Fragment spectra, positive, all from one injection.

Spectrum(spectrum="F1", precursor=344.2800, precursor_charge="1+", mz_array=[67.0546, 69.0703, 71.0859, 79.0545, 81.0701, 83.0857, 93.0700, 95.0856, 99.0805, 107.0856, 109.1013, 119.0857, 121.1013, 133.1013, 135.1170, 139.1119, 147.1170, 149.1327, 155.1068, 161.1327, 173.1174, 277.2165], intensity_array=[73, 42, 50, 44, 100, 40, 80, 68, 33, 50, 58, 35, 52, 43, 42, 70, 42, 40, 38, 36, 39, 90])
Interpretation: Composition C19H38NO4+; not identified further. RT 329 s.
Peak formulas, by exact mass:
  m/z 67.0546 C5H7+
  m/z 69.0703 C5H9+
  m/z 71.0859 C5H11+
  m/z 79.0545 C6H7+
  m/z 81.0701 C6H9+
  m/z 83.0857 C6H11+
  m/z 93.0700 C7H9+
  m/z 95.0856 C7H11+
  m/z 99.0805 C6H11O+
  m/z 107.0856 C8H11+
  m/z 109.1013 C8H13+
  m/z 119.0857 C9H11+
  m/z 133.1013 C10H13+
  m/z 135.1170 C10H15+
  m/z 139.1119 C9H15O+
  m/z 147.1170 C11H15+
  m/z 149.1327 C11H17+
  m/z 155.1068 C9H15O2+
  m/z 161.1327 C12H17+
  m/z 173.1174 C9H17O3+
  m/z 277.2165 C18H29O2+ loss of CH9NO2

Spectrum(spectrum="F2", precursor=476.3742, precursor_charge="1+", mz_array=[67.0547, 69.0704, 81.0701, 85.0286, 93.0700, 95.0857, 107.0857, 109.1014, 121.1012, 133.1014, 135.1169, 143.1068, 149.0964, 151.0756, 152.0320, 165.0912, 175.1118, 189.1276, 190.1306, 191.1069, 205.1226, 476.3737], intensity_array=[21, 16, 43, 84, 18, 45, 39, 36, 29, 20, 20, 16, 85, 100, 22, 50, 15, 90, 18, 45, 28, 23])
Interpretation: Composition C29H50NO4+; not identified further. Likely class: Prenol lipids. RT 331 s.
Peak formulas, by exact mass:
  m/z 67.0547 C5H7+
  m/z 69.0704 C5H9+
  m/z 81.0701 C6H9+
  m/z 85.0286 C4H5O2+
  m/z 93.0700 C7H9+
  m/z 95.0857 C7H11+
  m/z 107.0857 C8H11+
  m/z 109.1014 C8H13+
  m/z 133.1014 C10H13+
  m/z 135.1169 C10H15+
  m/z 143.1068 C8H15O2+
  m/z 149.0964 C10H13O+
  m/z 151.0756 C9H11O2+
  m/z 165.0912 C10H13O2+
  m/z 175.1118 C12H15O+
  m/z 189.1276 C13H17O+
  m/z 191.1069 C12H15O2+
  m/z 205.1226 C13H17O2+
  m/z 476.3737 C29H50NO4+ precursor

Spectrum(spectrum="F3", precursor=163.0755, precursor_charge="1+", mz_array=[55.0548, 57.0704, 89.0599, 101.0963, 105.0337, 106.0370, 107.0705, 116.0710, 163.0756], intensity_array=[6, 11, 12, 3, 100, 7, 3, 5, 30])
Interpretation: Composition C10H11O2+; not identified further. RT 334 s.
Peak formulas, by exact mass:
  m/z 55.0548 C4H7+
  m/z 105.0337 C7H5O+ loss of C3H6O
  m/z 163.0756 C10H11O2+ precursor

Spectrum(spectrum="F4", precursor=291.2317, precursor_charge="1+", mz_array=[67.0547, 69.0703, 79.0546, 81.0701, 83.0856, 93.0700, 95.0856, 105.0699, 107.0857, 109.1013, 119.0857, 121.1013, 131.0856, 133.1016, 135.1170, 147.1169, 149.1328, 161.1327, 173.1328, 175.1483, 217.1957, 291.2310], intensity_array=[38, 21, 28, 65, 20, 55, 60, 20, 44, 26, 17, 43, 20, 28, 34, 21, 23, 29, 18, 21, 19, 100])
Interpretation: Composition C19H31O2+; not identified further. Likely class: Fatty Acyls. RT 334 s.
Peak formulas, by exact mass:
  m/z 67.0547 C5H7+
  m/z 69.0703 C5H9+
  m/z 79.0546 C6H7+
  m/z 81.0701 C6H9+
  m/z 83.0856 C6H11+
  m/z 93.0700 C7H9+
  m/z 95.0856 C7H11+
  m/z 105.0699 C8H9+
  m/z 107.0857 C8H11+
  m/z 109.1013 C8H13+
  m/z 119.0857 C9H11+
  m/z 131.0856 C10H11+
  m/z 133.1016 C10H13+
  m/z 135.1170 C10H15+
  m/z 147.1169 C11H15+
  m/z 149.1328 C11H17+
  m/z 161.1327 C12H17+
  m/z 173.1328 C13H17+
  m/z 175.1483 C13H19+
  m/z 217.1957 C16H25+ loss of C3H6O2
  m/z 291.2310 C19H31O2+ precursor

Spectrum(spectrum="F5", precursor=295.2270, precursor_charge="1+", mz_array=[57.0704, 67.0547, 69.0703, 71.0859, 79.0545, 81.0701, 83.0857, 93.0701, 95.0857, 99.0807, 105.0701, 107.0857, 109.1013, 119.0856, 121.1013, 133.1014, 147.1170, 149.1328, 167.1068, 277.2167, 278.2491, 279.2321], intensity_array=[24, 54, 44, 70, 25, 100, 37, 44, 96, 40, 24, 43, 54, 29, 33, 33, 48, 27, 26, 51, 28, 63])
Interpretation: Composition C18H31O3+; not identified further. RT 336 s.
Peak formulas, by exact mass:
  m/z 57.0704 C4H9+
  m/z 67.0547 C5H7+
  m/z 69.0703 C5H9+
  m/z 71.0859 C5H11+
  m/z 79.0545 C6H7+
  m/z 81.0701 C6H9+
  m/z 83.0857 C6H11+
  m/z 93.0701 C7H9+
  m/z 95.0857 C7H11+
  m/z 99.0807 C6H11O+
  m/z 105.0701 C8H9+
  m/z 107.0857 C8H11+
  m/z 109.1013 C8H13+
  m/z 119.0856 C9H11+
  m/z 133.1014 C10H13+
  m/z 147.1170 C11H15+
  m/z 149.1328 C11H17+
  m/z 167.1068 C10H15O2+
  m/z 277.2167 C18H29O2+ loss of H2O

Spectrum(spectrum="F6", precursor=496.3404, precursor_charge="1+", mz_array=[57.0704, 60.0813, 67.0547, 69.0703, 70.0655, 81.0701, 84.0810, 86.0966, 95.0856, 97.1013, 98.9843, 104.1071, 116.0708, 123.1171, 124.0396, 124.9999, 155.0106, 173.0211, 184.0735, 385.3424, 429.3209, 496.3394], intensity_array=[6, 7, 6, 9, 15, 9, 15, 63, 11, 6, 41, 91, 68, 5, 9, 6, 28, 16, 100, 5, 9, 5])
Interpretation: LPC 16:0, C24H50NO7P, [M+H]+; lysophosphatidylcholine by its class-specific fragments. RT 336 s.
Peak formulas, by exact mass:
  m/z 57.0704 C4H9+
  m/z 60.0813 C3H10N+
  m/z 67.0547 C5H7+
  m/z 69.0703 C5H9+
  m/z 70.0655 C4H8N+
  m/z 81.0701 C6H9+
  m/z 84.0810 C5H10N+
  m/z 86.0966 C5H12N+
  m/z 95.0856 C7H11+
  m/z 97.1013 C7H13+
  m/z 98.9843 H4O4P+
  m/z 104.1071 C5H14NO+
  m/z 116.0708 C5H10NO2+
  m/z 123.1171 C9H15+
  m/z 124.0396 C6H6NO2+
  m/z 124.9999 C2H6O4P+
  m/z 155.0106 C3H8O5P+
  m/z 173.0211 C3H10O6P+
  m/z 184.0735 C5H15NO4P+
  m/z 496.3394 C24H51NO7P+ precursor

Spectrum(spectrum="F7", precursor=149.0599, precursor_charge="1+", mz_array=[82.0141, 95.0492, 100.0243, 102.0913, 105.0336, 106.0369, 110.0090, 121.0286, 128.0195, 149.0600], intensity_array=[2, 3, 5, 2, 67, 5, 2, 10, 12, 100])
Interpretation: Ion C9H9O2+, likely [M+H]+ of C9H8O2; structure open. RT 339 s.
Peak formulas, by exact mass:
  m/z 105.0336 C7H5O+ loss of C2H4O
  m/z 121.0286 C7H5O2+ loss of C2H4
  m/z 149.0600 C9H9O2+ precursor
Ranked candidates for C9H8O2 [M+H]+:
  Vinyl benzoate, C=COC(=O)c1ccccc1, p=0.13
  Cinnamic acid, O=C(O)C=Cc1ccccc1, p=0.04
  not listed, p=0.83

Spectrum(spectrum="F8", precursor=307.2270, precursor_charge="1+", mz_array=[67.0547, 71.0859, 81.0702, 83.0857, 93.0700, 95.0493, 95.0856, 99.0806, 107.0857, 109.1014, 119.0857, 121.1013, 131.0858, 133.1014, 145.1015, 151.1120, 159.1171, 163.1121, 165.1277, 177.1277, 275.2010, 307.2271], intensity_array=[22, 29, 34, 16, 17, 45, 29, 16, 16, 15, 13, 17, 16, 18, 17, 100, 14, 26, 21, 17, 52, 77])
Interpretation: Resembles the [M+H-H2O]+ spectrum of FA 18:3;O2 (m/z 293.2111); the precursor differs by +CH2. Ion formula C19H31O3+. The link is tentative. RT 347 s.
Peak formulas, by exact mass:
  m/z 67.0547 C5H7+
  m/z 71.0859 C5H11+
  m/z 81.0702 C6H9+
  m/z 83.0857 C6H11+
  m/z 93.0700 C7H9+
  m/z 95.0493 C6H7O+
  m/z 95.0856 C7H11+
  m/z 99.0806 C6H11O+
  m/z 107.0857 C8H11+
  m/z 109.1014 C8H13+
  m/z 119.0857 C9H11+
  m/z 131.0858 C10H11+
  m/z 133.1014 C10H13+
  m/z 145.1015 C11H13+
  m/z 151.1120 C10H15O+
  m/z 159.1171 C12H15+
  m/z 163.1121 C11H15O+
  m/z 165.1277 C11H17O+
  m/z 177.1277 C12H17O+
  m/z 275.2010 C18H27O2+ loss of CH4O
  m/z 307.2271 C19H31O3+ precursor

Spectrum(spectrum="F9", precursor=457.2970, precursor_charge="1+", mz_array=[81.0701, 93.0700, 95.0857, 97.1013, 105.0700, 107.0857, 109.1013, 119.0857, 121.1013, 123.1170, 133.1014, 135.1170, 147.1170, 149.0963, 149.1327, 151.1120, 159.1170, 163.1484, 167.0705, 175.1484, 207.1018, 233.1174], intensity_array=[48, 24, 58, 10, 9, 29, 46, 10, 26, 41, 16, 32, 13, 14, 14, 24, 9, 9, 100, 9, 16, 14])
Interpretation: Best ion formula, uncertain: C28H41O5+. RT 353 s.
Peak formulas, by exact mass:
  m/z 81.0701 C6H9+
  m/z 93.0700 C7H9+
  m/z 95.0857 C7H11+
  m/z 97.1013 C7H13+
  m/z 105.0700 C8H9+
  m/z 107.0857 C8H11+
  m/z 109.1013 C8H13+
  m/z 119.0857 C9H11+
  m/z 123.1170 C9H15+
  m/z 133.1014 C10H13+
  m/z 135.1170 C10H15+
  m/z 147.1170 C11H15+
  m/z 149.0963 C10H13O+
  m/z 149.1327 C11H17+
  m/z 151.1120 C10H15O+
  m/z 159.1170 C12H15+
  m/z 163.1484 C12H19+
  m/z 167.0705 C9H11O3+
  m/z 175.1484 C13H19+
  m/z 207.1018 C12H15O3+
  m/z 233.1174 C14H17O3+

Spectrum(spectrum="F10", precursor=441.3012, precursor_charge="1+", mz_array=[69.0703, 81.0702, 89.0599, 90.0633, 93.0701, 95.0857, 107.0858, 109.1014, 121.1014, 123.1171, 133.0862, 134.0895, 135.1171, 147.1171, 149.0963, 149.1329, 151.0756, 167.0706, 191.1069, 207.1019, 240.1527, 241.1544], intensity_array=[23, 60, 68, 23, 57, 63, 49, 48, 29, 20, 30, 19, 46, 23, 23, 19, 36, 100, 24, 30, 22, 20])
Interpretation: Composition C28H41O4+; not identified further. Likely class: Prenol lipids. RT 368 s.
Peak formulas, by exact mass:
  m/z 69.0703 C5H9+
  m/z 81.0702 C6H9+
  m/z 93.0701 C7H9+
  m/z 95.0857 C7H11+
  m/z 107.0858 C8H11+
  m/z 109.1014 C8H13+
  m/z 123.1171 C9H15+
  m/z 135.1171 C10H15+
  m/z 147.1171 C11H15+
  m/z 149.0963 C10H13O+
  m/z 149.1329 C11H17+
  m/z 151.0756 C9H11O2+
  m/z 167.0706 C9H11O3+
  m/z 191.1069 C12H15O2+
  m/z 207.1019 C12H15O3+

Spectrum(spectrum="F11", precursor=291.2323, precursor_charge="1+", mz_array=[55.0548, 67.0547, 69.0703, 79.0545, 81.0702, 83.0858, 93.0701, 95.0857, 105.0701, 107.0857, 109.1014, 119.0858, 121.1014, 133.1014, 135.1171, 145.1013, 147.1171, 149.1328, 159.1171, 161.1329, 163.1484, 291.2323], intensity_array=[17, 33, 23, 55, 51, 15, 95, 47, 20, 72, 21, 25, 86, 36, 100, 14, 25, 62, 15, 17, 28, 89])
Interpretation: Composition C19H31O2+; not identified further. Likely class: Fatty Acyls. RT 371 s.
Peak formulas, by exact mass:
  m/z 55.0548 C4H7+
  m/z 67.0547 C5H7+
  m/z 69.0703 C5H9+
  m/z 79.0545 C6H7+
  m/z 81.0702 C6H9+
  m/z 83.0858 C6H11+
  m/z 93.0701 C7H9+
  m/z 95.0857 C7H11+
  m/z 105.0701 C8H9+
  m/z 107.0857 C8H11+
  m/z 109.1014 C8H13+
  m/z 119.0858 C9H11+
  m/z 133.1014 C10H13+
  m/z 135.1171 C10H15+
  m/z 145.1013 C11H13+
  m/z 147.1171 C11H15+
  m/z 149.1328 C11H17+
  m/z 159.1171 C12H15+
  m/z 161.1329 C12H17+
  m/z 163.1484 C12H19+
  m/z 291.2323 C19H31O2+ precursor

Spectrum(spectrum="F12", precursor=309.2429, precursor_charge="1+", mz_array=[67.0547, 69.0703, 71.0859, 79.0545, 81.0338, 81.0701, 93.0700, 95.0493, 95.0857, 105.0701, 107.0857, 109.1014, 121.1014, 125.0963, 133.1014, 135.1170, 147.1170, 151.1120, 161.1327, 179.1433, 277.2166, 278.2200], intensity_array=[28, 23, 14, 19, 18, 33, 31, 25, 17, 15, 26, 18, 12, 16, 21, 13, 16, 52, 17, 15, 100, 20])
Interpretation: Composition C19H33O3+; not identified further. Possibly formed in the source. RT 374 s.
Peak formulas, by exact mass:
  m/z 67.0547 C5H7+
  m/z 69.0703 C5H9+
  m/z 71.0859 C5H11+
  m/z 79.0545 C6H7+
  m/z 81.0338 C5H5O+
  m/z 81.0701 C6H9+
  m/z 93.0700 C7H9+
  m/z 95.0493 C6H7O+
  m/z 95.0857 C7H11+
  m/z 105.0701 C8H9+
  m/z 107.0857 C8H11+
  m/z 109.1014 C8H13+
  m/z 125.0963 C8H13O+
  m/z 133.1014 C10H13+
  m/z 135.1170 C10H15+
  m/z 147.1170 C11H15+
  m/z 151.1120 C10H15O+
  m/z 161.1327 C12H17+
  m/z 179.1433 C12H19O+
  m/z 277.2166 C18H29O2+ loss of CH4O

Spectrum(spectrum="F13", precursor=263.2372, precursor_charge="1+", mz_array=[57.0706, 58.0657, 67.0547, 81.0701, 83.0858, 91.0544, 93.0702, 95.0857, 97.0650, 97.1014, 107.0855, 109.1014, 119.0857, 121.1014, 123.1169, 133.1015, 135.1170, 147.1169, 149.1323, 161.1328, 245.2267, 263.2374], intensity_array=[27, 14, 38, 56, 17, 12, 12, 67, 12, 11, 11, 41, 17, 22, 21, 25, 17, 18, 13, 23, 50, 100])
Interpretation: Composition C18H31O+; not identified further. Likely class: Fatty Acyls. RT 377 s.
Peak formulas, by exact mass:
  m/z 57.0706 C4H9+
  m/z 67.0547 C5H7+
  m/z 81.0701 C6H9+
  m/z 83.0858 C6H11+
  m/z 91.0544 C7H7+
  m/z 93.0702 C7H9+
  m/z 95.0857 C7H11+
  m/z 97.0650 C6H9O+
  m/z 97.1014 C7H13+
  m/z 107.0855 C8H11+
  m/z 109.1014 C8H13+
  m/z 119.0857 C9H11+
  m/z 123.1169 C9H15+
  m/z 133.1015 C10H13+
  m/z 135.1170 C10H15+
  m/z 147.1169 C11H15+
  m/z 149.1323 C11H17+
  m/z 161.1328 C12H17+
  m/z 245.2267 C18H29+ loss of H2O
  m/z 263.2374 C18H31O+ precursor

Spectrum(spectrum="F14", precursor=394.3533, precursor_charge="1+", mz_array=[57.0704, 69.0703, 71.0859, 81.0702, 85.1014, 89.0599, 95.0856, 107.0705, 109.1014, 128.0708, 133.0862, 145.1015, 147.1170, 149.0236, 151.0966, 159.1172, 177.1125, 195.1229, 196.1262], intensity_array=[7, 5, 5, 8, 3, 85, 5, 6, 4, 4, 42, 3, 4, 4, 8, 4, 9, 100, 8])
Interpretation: Ion C21H48NO5+, likely [M+NH4]+ of C21H44O5; structure open. RT 378 s.
Peak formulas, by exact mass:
  m/z 57.0704 C4H9+
  m/z 69.0703 C5H9+
  m/z 71.0859 C5H11+
  m/z 81.0702 C6H9+
  m/z 95.0856 C7H11+
  m/z 107.0705 C4H11O3+
  m/z 109.1014 C8H13+
  m/z 151.0966 C6H15O4+
  m/z 159.1172 C12H15+
  m/z 195.1229 C8H19O5+
Ranked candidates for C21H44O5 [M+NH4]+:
  2-[2-[2-(2-tridecoxyethoxy)ethoxy]ethoxy]ethanol, CCCCCCCCCCCCCOCCOCCOCCOCCO, p=0.13
  2-[2-[2-(2-tridecan-7-yloxyethoxy)ethoxy]ethoxy]ethanol, CCCCCCC(CCCCCC)OCCOCCOCCOCCO, p=0.06
  CCCCCCCCCCCC(C)OCCOCCOCCOCCO (in silico), p=0.04
  not listed, p=0.77

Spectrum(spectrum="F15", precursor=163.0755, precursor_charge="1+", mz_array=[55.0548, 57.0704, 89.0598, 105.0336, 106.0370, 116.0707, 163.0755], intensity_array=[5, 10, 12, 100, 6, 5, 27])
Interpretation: Composition C10H11O2+; not identified further. Possibly formed in the source. RT 381 s.
Peak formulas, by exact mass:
  m/z 55.0548 C4H7+
  m/z 105.0336 C7H5O+ loss of C3H6O
  m/z 163.0755 C10H11O2+ precursor

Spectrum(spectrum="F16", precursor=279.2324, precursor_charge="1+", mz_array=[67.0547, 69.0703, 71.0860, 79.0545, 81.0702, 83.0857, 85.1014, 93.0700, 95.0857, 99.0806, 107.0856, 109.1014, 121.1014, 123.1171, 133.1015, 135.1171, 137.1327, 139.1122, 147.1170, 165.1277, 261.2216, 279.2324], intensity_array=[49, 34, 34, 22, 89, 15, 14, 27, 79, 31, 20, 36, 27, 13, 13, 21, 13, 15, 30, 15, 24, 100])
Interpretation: Composition C18H31O2+; not identified further. Likely class: Fatty Acyls. RT 385 s.
Peak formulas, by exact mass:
  m/z 67.0547 C5H7+
  m/z 69.0703 C5H9+
  m/z 71.0860 C5H11+
  m/z 79.0545 C6H7+
  m/z 81.0702 C6H9+
  m/z 83.0857 C6H11+
  m/z 85.1014 C6H13+
  m/z 93.0700 C7H9+
  m/z 95.0857 C7H11+
  m/z 99.0806 C6H11O+
  m/z 107.0856 C8H11+
  m/z 109.1014 C8H13+
  m/z 123.1171 C9H15+
  m/z 133.1015 C10H13+
  m/z 135.1171 C10H15+
  m/z 137.1327 C10H17+
  m/z 139.1122 C9H15O+
  m/z 147.1170 C11H15+
  m/z 165.1277 C11H17O+
  m/z 261.2216 C18H29O+ loss of H2O
  m/z 279.2324 C18H31O2+ precursor

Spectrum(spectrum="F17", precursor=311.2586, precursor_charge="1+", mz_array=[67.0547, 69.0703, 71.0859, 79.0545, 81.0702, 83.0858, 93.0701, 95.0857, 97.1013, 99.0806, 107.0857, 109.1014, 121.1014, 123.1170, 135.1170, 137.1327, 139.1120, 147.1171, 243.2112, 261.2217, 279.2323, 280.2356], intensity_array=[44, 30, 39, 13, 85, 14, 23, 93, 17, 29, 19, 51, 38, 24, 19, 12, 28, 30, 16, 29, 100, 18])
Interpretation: Composition C19H35O3+; not identified further. RT 387 s.
Peak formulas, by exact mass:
  m/z 67.0547 C5H7+
  m/z 69.0703 C5H9+
  m/z 71.0859 C5H11+
  m/z 79.0545 C6H7+
  m/z 81.0702 C6H9+
  m/z 83.0858 C6H11+
  m/z 93.0701 C7H9+
  m/z 95.0857 C7H11+
  m/z 97.1013 C7H13+
  m/z 99.0806 C6H11O+
  m/z 107.0857 C8H11+
  m/z 109.1014 C8H13+
  m/z 123.1170 C9H15+
  m/z 135.1170 C10H15+
  m/z 137.1327 C10H17+
  m/z 139.1120 C9H15O+
  m/z 147.1171 C11H15+
  m/z 243.2112 C18H27+ loss of CH8O3
  m/z 261.2217 C18H29O+ loss of CH6O2
  m/z 279.2323 C18H31O2+ loss of CH4O

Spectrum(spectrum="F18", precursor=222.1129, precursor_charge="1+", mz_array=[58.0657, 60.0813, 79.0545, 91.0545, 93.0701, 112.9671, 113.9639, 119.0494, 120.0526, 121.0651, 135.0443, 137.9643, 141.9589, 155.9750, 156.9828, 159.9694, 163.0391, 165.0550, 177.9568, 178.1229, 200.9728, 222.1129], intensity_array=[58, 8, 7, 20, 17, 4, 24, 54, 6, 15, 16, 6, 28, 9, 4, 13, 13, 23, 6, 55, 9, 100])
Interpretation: Composition C12H16NO3+; not identified further. RT 398 s.
Peak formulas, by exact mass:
  m/z 58.0657 C3H8N+
  m/z 60.0813 C3H10N+
  m/z 79.0545 C6H7+
  m/z 91.0545 C7H7+
  m/z 93.0701 C7H9+
  m/z 119.0494 C8H7O+
  m/z 121.0651 C8H9O+
  m/z 135.0443 C8H7O2+ loss of C4H9NO
  m/z 163.0391 C9H7O3+ loss of C3H9N
  m/z 165.0550 C9H9O3+ loss of C3H7N
  m/z 178.1229 C11H16NO+ loss of CO2
  m/z 222.1129 C12H16NO3+ precursor

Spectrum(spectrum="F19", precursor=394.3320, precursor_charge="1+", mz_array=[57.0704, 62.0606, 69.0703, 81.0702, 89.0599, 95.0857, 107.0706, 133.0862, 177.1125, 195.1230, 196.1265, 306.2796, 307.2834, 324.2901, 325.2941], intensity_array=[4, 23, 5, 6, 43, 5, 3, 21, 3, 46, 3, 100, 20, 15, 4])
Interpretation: Composition C24H44NO3+; not identified further. RT 403 s.
Peak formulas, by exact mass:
  m/z 57.0704 C4H9+
  m/z 62.0606 C2H8NO+
  m/z 69.0703 C5H9+
  m/z 81.0702 C6H9+
  m/z 95.0857 C7H11+
  m/z 306.2796 C20H36NO+ loss of C4H8O2
  m/z 324.2901 C20H38NO2+ loss of C4H6O

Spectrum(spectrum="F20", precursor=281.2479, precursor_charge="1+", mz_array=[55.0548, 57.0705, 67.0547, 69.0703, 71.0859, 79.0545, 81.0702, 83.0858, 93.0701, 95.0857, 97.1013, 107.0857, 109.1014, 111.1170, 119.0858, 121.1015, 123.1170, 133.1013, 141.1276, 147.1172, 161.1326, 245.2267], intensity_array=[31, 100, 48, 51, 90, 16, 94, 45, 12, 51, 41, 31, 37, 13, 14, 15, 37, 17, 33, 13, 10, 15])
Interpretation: Composition C18H33O2+; not identified further. Likely class: Fatty Acyls. RT 404 s.
Peak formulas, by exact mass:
  m/z 55.0548 C4H7+
  m/z 57.0705 C4H9+
  m/z 67.0547 C5H7+
  m/z 69.0703 C5H9+
  m/z 71.0859 C5H11+
  m/z 79.0545 C6H7+
  m/z 81.0702 C6H9+
  m/z 83.0858 C6H11+
  m/z 93.0701 C7H9+
  m/z 95.0857 C7H11+
  m/z 97.1013 C7H13+
  m/z 107.0857 C8H11+
  m/z 109.1014 C8H13+
  m/z 111.1170 C8H15+
  m/z 119.0858 C9H11+
  m/z 123.1170 C9H15+
  m/z 133.1013 C10H13+
  m/z 141.1276 C9H17O+
  m/z 147.1172 C11H15+
  m/z 245.2267 C18H29+ loss of 2 H2O

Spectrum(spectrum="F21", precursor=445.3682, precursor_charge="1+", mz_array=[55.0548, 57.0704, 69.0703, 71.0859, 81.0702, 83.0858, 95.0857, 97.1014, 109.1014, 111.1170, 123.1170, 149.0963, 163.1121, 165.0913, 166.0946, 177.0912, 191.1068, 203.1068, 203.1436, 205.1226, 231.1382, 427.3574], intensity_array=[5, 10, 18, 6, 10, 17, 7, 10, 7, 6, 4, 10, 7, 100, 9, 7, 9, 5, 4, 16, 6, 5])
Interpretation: Composition C29H49O3+; not identified further. RT 410 s.
Peak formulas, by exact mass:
  m/z 55.0548 C4H7+
  m/z 57.0704 C4H9+
  m/z 69.0703 C5H9+
  m/z 71.0859 C5H11+
  m/z 81.0702 C6H9+
  m/z 83.0858 C6H11+
  m/z 95.0857 C7H11+
  m/z 97.1014 C7H13+
  m/z 109.1014 C8H13+
  m/z 111.1170 C8H15+
  m/z 149.0963 C10H13O+
  m/z 163.1121 C11H15O+
  m/z 165.0913 C10H13O2+
  m/z 177.0912 C11H13O2+
  m/z 191.1068 C12H15O2+
  m/z 203.1068 C13H15O2+
  m/z 203.1436 C14H19O+
  m/z 205.1226 C13H17O2+
  m/z 231.1382 C15H19O2+
  m/z 427.3574 C29H47O2+ loss of H2O

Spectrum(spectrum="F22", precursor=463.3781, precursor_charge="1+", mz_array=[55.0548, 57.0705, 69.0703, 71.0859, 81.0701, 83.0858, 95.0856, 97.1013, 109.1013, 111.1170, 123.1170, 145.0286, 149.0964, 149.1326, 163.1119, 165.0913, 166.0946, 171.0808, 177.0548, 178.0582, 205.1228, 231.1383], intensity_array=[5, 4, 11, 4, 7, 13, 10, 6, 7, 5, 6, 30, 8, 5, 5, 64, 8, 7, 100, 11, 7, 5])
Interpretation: Ion C29H51O4+, likely [M+H]+ of C29H50O4; structure open. Likely class: Prenol lipids. RT 410 s.
Peak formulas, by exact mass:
  m/z 55.0548 C4H7+
  m/z 69.0703 C5H9+
  m/z 71.0859 C5H11+
  m/z 81.0701 C6H9+
  m/z 83.0858 C6H11+
  m/z 95.0856 C7H11+
  m/z 97.1013 C7H13+
  m/z 109.1013 C8H13+
  m/z 111.1170 C8H15+
  m/z 123.1170 C9H15+
  m/z 145.0286 C9H5O2+
  m/z 149.0964 C10H13O+
  m/z 149.1326 C11H17+
  m/z 163.1119 C11H15O+
  m/z 165.0913 C10H13O2+
  m/z 171.0808 C12H11O+
  m/z 177.0548 C10H9O3+
  m/z 205.1228 C13H17O2+
  m/z 231.1383 C15H19O2+
Ranked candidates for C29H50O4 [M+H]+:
  Cc1c(C)c2c(c(C)c1O)CCC(C)(CCCC(C)CCCC(C)(O)CCCC(C)(C)O)O2, p=0.17
  CC1=C(C)C(=O)C(CCC(C)(O)CCCC(C)CCCC(C)CCCC(C)CO)=C(C)C1=O, p=0.05
  Cc1c(C)c2c(c(C)c1O)CCC(C)(CCCC(C)CC(O)CC(C)CCCC(C)(C)O)O2, p=0.05
  not listed, p=0.73

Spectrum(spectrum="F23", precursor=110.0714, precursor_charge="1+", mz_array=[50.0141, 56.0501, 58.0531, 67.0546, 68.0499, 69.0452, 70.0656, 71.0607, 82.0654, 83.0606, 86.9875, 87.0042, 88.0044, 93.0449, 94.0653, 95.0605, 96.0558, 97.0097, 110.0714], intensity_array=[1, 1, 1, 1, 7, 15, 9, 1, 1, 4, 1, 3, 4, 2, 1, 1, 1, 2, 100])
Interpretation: Composition C5H8N3+; not identified further. RT 413 s.
Peak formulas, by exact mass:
  m/z 56.0501 C3H6N+ loss of C2H2N2
  m/z 68.0499 C4H6N+ loss of CH2N2
  m/z 69.0452 C3H5N2+ loss of C2H3N
  m/z 70.0656 C4H8N+ loss of CN2
  m/z 71.0607 C3H7N2+ loss of C2HN
  m/z 83.0606 C4H7N2+ loss of HCN
  m/z 93.0449 C5H5N2+ loss of NH3
  m/z 96.0558 C4H6N3+ loss of CH2
  m/z 110.0714 C5H8N3+ precursor

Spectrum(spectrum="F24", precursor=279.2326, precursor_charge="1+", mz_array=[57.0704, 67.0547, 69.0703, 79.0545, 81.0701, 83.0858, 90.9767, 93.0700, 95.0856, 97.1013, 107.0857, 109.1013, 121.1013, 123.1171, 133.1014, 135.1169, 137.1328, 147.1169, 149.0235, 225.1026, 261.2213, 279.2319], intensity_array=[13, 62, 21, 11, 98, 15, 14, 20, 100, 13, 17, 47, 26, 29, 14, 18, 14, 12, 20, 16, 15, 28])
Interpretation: Composition C18H31O2+; not identified further. Likely class: Fatty Acyls. RT 417 s.
Peak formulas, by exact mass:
  m/z 57.0704 C4H9+
  m/z 67.0547 C5H7+
  m/z 69.0703 C5H9+
  m/z 79.0545 C6H7+
  m/z 81.0701 C6H9+
  m/z 83.0858 C6H11+
  m/z 93.0700 C7H9+
  m/z 95.0856 C7H11+
  m/z 97.1013 C7H13+
  m/z 107.0857 C8H11+
  m/z 109.1013 C8H13+
  m/z 123.1171 C9H15+
  m/z 133.1014 C10H13+
  m/z 135.1169 C10H15+
  m/z 137.1328 C10H17+
  m/z 147.1169 C11H15+
  m/z 261.2213 C18H29O+ loss of H2O
  m/z 279.2319 C18H31O2+ precursor

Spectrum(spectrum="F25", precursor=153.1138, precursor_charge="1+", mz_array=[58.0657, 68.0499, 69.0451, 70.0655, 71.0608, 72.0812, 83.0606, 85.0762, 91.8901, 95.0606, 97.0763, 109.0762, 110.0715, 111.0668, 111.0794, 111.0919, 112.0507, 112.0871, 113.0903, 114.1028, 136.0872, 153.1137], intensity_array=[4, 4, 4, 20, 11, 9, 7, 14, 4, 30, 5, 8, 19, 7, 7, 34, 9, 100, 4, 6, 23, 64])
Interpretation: Composition C7H13N4+; not identified further. RT 417 s.
Peak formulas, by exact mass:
  m/z 58.0657 C3H8N+ loss of C4H5N3
  m/z 69.0451 C3H5N2+ loss of C4H8N2
  m/z 70.0655 C4H8N+ loss of C3H5N3
  m/z 71.0608 C3H7N2+ loss of C4H6N2
  m/z 72.0812 C4H10N+ loss of C3H3N3
  m/z 83.0606 C4H7N2+ loss of C3H6N2
  m/z 85.0762 C4H9N2+ loss of C3H4N2
  m/z 95.0606 C5H7N2+ loss of C2H6N2
  m/z 97.0763 C5H9N2+ loss of C2H4N2
  m/z 109.0762 C6H9N2+ loss of CH4N2
  m/z 110.0715 C5H8N3+ loss of C2H5N
  m/z 111.0668 C4H7N4+ loss of C3H6
  m/z 111.0919 C6H11N2+ loss of CH2N2
  m/z 112.0871 C5H10N3+ loss of C2H3N
  m/z 114.1028 C5H12N3+ loss of C2HN
  m/z 136.0872 C7H10N3+ loss of NH3
  m/z 153.1137 C7H13N4+ precursor

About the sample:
Organism: Mus musculus
Mass spectrometer: Q Exactive
Preparation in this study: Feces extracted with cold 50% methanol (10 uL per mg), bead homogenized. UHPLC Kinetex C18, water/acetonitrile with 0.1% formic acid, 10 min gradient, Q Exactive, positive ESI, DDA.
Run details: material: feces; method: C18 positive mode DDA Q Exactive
Data set: Maternal Infant Mouse Antibiotics
Accession: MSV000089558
